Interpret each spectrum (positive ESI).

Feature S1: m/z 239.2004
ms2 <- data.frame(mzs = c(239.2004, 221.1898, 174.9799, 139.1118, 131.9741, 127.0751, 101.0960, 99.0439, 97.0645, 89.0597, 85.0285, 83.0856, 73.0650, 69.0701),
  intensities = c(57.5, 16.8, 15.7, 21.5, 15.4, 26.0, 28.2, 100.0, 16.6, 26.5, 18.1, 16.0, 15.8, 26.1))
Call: Composition C15H27O2+; not identified further. Confidence 1.00. Retention 637 s.
Assigned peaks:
  m/z 69.0701 C5H9+
  m/z 73.0650 C4H9O+
  m/z 83.0856 C6H11+
  m/z 85.0285 C4H5O2+
  m/z 97.0645 C6H9O+
  m/z 99.0439 C5H7O2+
  m/z 101.0960 C6H13O+
  m/z 127.0751 C7H11O2+
  m/z 139.1118 C9H15O+
  m/z 221.1898 C15H25O+ (loss of H2O)
  m/z 239.2004 C15H27O2+ precursor

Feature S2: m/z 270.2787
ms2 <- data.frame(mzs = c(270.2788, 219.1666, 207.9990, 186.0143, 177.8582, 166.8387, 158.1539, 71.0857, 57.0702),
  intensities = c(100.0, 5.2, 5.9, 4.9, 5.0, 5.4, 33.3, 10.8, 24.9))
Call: Likely formula C17H35NO ([M+H]+, ion C17H36NO+). Confidence 0.94. Retention 647 s.
Candidates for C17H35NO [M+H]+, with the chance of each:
  N,N-bis(2-ethylhexyl)formamide, CCCCC(CC)CN(C=O)CC(CC)CCCC (17%)
  N,N-dioctylformamide, CCCCCCCCN(C=O)CCCCCCCC (6%)
  N-octylnonanamide, CCCCCCCCNC(=O)CCCCCCCC (4%)
  not listed (73%)
Assigned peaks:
  m/z 57.0702 C4H9+
  m/z 71.0857 C5H11+
  m/z 158.1539 C9H20NO+
  m/z 270.2788 C17H36NO+ precursor

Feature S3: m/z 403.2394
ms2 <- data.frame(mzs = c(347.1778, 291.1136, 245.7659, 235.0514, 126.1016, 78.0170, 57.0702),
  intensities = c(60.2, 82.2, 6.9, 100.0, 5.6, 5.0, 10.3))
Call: Likely formula C24H35O3P ([M+H]+, ion C24H36O3P+). Likely class: Benzene and substituted derivatives. Confidence 0.97. Retention 658 s.
Candidates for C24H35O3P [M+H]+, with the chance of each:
  CC(C)(C)c1ccc(OP(O)Oc2ccc(C(C)(C)C)cc2C(C)(C)C)cc1 (12%)
  CC(C)(C)c1ccc(OP(O)Oc2ccccc2C(C)(C)C)c(C(C)(C)C)c1 (9%)
  CCCCOP(Oc1ccc(C(C)(C)C)cc1)Oc1ccc(C(C)(C)C)cc1 (in silico) (4%)
  not listed (75%)
Assigned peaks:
  m/z 57.0702 C4H9+
  m/z 235.0514 C12H12O3P+
  m/z 291.1136 C16H20O3P+
  m/z 347.1778 C20H28O3P+ (loss of C4H8)

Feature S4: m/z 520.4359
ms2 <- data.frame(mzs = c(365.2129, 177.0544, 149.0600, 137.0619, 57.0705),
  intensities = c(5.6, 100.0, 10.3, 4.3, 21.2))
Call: Likely formula C32H54O4 ([M+NH4]+, ion C32H58NO4+). Confidence 0.99. Retention 698 s.
Assigned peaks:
  m/z 57.0705 C4H9+
  m/z 149.0600 C9H9O2+
  m/z 177.0544 C10H9O3+

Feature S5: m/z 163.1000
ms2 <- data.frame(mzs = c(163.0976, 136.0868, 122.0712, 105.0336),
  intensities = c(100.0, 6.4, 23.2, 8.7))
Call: Composition C8H11N4+; not identified further. Confidence 0.90. Retention 767 s.
Assigned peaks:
  m/z 122.0712 C6H8N3+ (loss of C2H3N)
  m/z 136.0868 C7H10N3+ (loss of HCN)
  m/z 163.0976 C8H11N4+ precursor

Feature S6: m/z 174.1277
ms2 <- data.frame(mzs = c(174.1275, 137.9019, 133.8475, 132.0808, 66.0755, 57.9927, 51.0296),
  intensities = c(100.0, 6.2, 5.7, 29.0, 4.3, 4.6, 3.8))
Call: Likely formula C12H15N ([M+H]+, ion C12H16N+). Confidence 0.99. Retention 781 s.
Assigned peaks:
  m/z 132.0808 C9H10N+ (loss of C3H6)
  m/z 174.1275 C12H16N+ precursor

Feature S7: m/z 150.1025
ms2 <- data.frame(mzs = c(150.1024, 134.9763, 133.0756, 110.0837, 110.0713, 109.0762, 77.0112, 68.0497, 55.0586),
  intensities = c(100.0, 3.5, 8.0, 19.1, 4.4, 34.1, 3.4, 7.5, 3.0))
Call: Composition C8H12N3+; not identified further. Confidence 1.00. Retention 798 s.
Assigned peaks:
  m/z 68.0497 C4H6N+ (loss of C4H6N2)
  m/z 109.0762 C6H9N2+ (loss of C2H3N)
  m/z 110.0713 C5H8N3+ (loss of C3H4)
  m/z 133.0756 C8H9N2+ (loss of NH3)
  m/z 150.1024 C8H12N3+ precursor

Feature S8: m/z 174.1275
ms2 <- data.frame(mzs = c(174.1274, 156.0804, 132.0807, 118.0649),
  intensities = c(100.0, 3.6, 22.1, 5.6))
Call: Likely formula C12H15N ([M+H]+, ion C12H16N+). Confidence 0.90. Retention 811 s.
Assigned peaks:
  m/z 118.0649 C8H8N+ (loss of C4H8)
  m/z 132.0807 C9H10N+ (loss of C3H6)
  m/z 174.1274 C12H16N+ precursor

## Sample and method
Mass spectrometer: Q Exactive
Sample: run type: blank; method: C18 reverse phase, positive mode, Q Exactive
Data set: ONR Primary - Stool
